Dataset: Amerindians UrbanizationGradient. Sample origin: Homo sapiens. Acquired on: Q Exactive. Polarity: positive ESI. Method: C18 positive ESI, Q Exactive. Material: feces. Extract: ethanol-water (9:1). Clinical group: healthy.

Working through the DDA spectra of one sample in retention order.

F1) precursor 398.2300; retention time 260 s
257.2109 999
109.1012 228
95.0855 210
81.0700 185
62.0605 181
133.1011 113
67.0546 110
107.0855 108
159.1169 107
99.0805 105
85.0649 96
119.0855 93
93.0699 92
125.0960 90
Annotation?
Level 3: LPE 12:0 | C17H36NO7P | [M+H]+.

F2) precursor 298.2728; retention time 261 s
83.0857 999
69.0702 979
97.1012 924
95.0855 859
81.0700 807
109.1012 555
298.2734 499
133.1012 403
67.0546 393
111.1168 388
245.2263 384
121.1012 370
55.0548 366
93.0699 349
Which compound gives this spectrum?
Composition C18H36NO2+; not identified further.

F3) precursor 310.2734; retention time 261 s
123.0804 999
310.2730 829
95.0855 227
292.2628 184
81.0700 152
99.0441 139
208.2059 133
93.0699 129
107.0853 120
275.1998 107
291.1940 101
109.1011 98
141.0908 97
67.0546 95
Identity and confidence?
Composition C19H36NO2+; not identified further.

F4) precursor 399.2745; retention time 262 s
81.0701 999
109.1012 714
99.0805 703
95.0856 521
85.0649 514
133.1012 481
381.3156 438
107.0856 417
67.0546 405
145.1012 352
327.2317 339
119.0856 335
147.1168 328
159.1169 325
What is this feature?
Ion C22H39O6+, likely [M+H]+ of C22H38O6; structure open.

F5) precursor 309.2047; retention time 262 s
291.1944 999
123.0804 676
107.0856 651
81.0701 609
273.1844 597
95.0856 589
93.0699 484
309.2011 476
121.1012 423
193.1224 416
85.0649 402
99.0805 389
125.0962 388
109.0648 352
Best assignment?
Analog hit: FA 18:3;O2 | [M+H-H2O]+ | delta +15.9949 | +O. Ion formula C18H29O4+. Probably an extra oxygen (hydroxylated or oxidized form); the site is not known. The scaffold is a hypothesis.

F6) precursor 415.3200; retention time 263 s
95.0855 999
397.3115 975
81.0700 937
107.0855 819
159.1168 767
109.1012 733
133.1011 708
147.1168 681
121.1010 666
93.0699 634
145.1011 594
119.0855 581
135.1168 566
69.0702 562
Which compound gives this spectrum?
Not annotated.

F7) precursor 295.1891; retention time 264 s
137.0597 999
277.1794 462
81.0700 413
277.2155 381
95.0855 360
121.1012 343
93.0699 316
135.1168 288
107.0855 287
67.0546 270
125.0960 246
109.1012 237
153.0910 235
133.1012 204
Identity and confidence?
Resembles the [M+H-2H2O]+ spectrum of FA 18:2;O3 (m/z 293.2111); the precursor differs by +O -CH2. Ion formula C17H27O4+. The scaffold is a hypothesis.

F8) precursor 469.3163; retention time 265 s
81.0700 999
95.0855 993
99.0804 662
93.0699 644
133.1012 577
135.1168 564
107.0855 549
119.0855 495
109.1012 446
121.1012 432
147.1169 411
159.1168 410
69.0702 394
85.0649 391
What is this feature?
Level 3: related to the [M+H]+ ion of Ecdysterone, CC(C)(O)CCC(O)C(C)(O)C1CCC2(O)C3=CC(=O)C4CC(O)C(O)CC4(C)C3CCC12C, with -C (-12.0000 Da). So [M+H]+ of C26H44O7. The formula is firmer than the structure.

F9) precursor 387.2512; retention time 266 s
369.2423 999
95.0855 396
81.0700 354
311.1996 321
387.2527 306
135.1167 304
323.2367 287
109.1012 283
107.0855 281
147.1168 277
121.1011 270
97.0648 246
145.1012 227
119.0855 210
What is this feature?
Best ion formula, uncertain: C24H35O4+. Likely class: Steroids and steroid derivatives.

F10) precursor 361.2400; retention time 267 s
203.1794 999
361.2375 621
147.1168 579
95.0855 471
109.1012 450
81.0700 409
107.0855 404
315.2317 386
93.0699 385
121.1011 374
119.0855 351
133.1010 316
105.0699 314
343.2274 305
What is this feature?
Composition C22H33O4+; not identified further.

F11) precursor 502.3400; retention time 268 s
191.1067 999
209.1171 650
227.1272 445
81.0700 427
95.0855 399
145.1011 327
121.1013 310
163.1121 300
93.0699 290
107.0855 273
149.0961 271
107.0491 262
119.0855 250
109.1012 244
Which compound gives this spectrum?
Ion C26H48NO8+, likely [M+NH4]+ of C26H44O8; structure open.
Ranked candidates for C26H44O8 [M+NH4]+: Pseudomonic acid C, CC(=CC(=O)OCCCCCCCCC(=O)O)CC1OCC(CC=CC(C)C(C)O)C(O)C1O: 0.20; CC(=CC(=O)CCCCCCCCC(=O)O)CC1OCC(CC2OC2C(C)C(C)O)C(O)C1O: 0.09; other: 0.71

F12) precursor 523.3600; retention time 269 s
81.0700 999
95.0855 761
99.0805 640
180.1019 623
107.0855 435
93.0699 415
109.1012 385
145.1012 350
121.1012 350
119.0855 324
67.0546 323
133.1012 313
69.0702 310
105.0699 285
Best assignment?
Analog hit: 2alpha,3beta,12alpha,21,24(R),25-Hexahydroxylanost-8-ene | CC(C)(O)C(O)CCC(CO)C1CCC2(C)C3=C(CC(O)C12C)C1(C)CC(O)C(O)C(C)(C)C1CC3 | [M+H]+ | delta +13.9793 | +O -H2. Ion C30H51O7+, neutral C30H50O7. The scaffold is a hypothesis.

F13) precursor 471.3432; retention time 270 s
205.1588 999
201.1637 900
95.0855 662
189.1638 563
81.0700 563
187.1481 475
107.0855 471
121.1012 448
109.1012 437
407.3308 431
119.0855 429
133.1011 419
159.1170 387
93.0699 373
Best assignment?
Composition C30H47O4+; not identified further. Likely class: Prenol lipids.

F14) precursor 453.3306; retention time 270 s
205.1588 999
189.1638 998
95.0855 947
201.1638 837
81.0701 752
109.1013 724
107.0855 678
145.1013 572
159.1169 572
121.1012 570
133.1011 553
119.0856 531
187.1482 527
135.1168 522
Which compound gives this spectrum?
Formula C28H46O3 ([M+Na]+), rings plus double bonds: 6. No structure assigned.

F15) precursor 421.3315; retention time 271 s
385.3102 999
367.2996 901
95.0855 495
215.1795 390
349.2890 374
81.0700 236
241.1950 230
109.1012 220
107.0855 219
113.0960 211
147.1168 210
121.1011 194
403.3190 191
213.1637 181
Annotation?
Composition C26H45O4+; not identified further. Likely class: Steroids and steroid derivatives.

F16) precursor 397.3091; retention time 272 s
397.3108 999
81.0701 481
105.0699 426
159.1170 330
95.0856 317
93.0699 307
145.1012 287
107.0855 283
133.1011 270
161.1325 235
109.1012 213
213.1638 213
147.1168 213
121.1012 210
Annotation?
Composition C27H41O2+; not identified further. Likely class: Steroids and steroid derivatives.

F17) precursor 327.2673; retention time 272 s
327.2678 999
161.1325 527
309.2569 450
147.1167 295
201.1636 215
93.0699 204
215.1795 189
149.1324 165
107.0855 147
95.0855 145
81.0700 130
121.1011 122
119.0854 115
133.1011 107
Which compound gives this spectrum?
Composition C23H35O+; not identified further. Likely class: Steroids and steroid derivatives.

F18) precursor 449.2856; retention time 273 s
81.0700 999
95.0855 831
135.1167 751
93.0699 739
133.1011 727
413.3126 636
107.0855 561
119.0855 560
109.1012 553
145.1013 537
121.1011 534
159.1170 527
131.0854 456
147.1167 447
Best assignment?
Composition C26H41O6+; not identified further.

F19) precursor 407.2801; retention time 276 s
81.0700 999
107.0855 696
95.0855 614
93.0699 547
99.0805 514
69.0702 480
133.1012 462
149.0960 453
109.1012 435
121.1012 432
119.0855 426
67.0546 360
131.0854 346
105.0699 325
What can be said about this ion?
Composition C24H39O5+; not identified further. Likely class: Steroids and steroid derivatives.

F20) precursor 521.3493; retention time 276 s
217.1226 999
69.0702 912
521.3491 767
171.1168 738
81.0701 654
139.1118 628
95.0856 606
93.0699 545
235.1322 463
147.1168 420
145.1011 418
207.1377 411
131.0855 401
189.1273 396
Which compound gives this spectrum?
Composition C30H49O7+; not identified further. Another ion of the same compound would help confirm this.

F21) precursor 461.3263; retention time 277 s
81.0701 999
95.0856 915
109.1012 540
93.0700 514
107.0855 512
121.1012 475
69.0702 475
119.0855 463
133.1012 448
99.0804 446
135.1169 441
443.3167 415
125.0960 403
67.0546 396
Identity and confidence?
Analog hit: alisol A 24-acetate | CC(=O)OC(C(O)CC(C)C1=C2CC(O)C3C4(C)CCC(=O)C(C)(C)C4CCC3(C)C2(C)CC1)C(C)(C)O | [M+H-H2O]+ | delta -54.0470 | -C4H6. That gives C28H45O5+. The scaffold is a hypothesis.

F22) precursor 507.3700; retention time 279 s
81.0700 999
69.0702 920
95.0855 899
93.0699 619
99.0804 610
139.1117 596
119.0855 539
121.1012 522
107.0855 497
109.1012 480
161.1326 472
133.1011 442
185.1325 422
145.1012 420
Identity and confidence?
Composition C30H51O6+; not identified further.

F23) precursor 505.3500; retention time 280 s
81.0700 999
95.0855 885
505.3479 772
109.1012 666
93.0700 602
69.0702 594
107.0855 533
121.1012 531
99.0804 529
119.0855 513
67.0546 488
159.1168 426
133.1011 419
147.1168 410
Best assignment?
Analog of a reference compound (CC(C(O)C=CC(C)(C)O)C1CCC2(C)C3C(=O)C=C4C(CCC(O)C4(C)C)C3(C)CCC12C); mass difference +31.9898, +O2. That gives C30H48O6 ([M+H]+). Probably two more oxygens; the site is not known. The formula is firmer than the structure.

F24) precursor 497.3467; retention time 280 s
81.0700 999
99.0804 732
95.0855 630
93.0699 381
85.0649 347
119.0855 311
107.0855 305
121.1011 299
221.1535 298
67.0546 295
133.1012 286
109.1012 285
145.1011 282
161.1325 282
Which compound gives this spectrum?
Level 4: C28H48O7 | [M+H]+.

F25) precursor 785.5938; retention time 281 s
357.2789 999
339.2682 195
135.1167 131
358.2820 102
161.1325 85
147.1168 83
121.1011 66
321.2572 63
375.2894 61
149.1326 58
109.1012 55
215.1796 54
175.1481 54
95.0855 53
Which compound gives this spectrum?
Composition C48H81O8+; not identified further. Likely class: Steroids and steroid derivatives.
Ranked candidates for C24H40O4 [2M+H]+: Deoxycholic acid, CC(CCC(=O)O)C1CCC2C3CCC4CC(O)CCC4(C)C3CC(O)C12C: 0.30; ChenoDeoxyCholic acid, CC(CCC(=O)O)C1CCC2C3C(O)CC4CC(O)CCC4(C)C3CCC12C: 0.13; Hyodeoxycholic acid, CC(CCC(=O)O)C1CCC2C3CC(O)C4CC(O)CCC4(C)C3CCC12C: 0.05; CC(CCC(=O)O)C1CCC2C3CCC4CC(O)CCC4(C)C3C(O)CC12C: 0.04; 1beta,3alpha-Dihydroxy-5beta-cholan-24-oic Acid, CC(CCC(=O)O)C1CCC2C3CCC4CC(O)CC(O)C4(C)C3CCC12C: 0.03; other: 0.45

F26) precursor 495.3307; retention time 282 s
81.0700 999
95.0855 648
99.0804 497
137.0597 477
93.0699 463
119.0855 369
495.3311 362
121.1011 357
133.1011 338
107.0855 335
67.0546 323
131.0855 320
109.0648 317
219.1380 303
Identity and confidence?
Composition C28H47O7+; not identified further.
Ranked candidates for C28H46O7 [M+H]+: Pladienolide A, CCC(O)C(C)C1OC1CC(C)C=CC=C(C)C1OC(=O)CC(O)CCC(C)(O)C(O)C=CC1C: 0.10; CCC(O)C(C)C1OC1CC(C)C=CC=CC1OC(=O)C(C)C(O)CCC(C)(O)C(O)C=CC1C: 0.07; CCC(O)C(C)C1OC1CC(C)(O)C=CC=C(C)C1OC(=O)CC(O)CCC(C)(O)CC=CC1C: 0.04; CCC(O)C(C)C1OC1CC(C)C=CC=C(C)C1OC(=O)CC(O)CCC(C)(O)CCC(=O)C1C: 0.03; other: 0.76

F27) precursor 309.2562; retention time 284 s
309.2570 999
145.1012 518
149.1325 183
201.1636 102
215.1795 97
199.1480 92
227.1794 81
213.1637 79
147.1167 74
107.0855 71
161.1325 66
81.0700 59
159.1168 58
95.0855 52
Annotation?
Composition C23H33+; not identified further. Possibly formed in the source.

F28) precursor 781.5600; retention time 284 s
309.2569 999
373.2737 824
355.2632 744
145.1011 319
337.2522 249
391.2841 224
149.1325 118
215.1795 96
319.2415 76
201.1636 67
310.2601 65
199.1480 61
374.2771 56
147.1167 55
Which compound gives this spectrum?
Composition C48H77O8+; not identified further. Likely class: Steroids and steroid derivatives.

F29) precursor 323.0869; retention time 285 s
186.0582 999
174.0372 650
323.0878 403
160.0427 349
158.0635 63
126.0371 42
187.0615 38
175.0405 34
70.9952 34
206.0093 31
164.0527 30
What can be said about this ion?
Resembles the [M+H]+ spectrum of Pyochelin Methyl Ester (COC(=O)C1CSC(C2CSC(c3ccccc3O)=N2)N1C, m/z 339.0832); the precursor differs by -O. Formula C15H18N2O2S2, [M+H]+. Suggests one oxygen fewer (a deoxy form). The scaffold is a hypothesis.

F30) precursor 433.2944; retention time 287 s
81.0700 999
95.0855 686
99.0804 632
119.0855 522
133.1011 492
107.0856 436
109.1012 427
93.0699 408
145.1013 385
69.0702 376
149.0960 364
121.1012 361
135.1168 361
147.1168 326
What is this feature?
Composition C26H41O5+; not identified further.
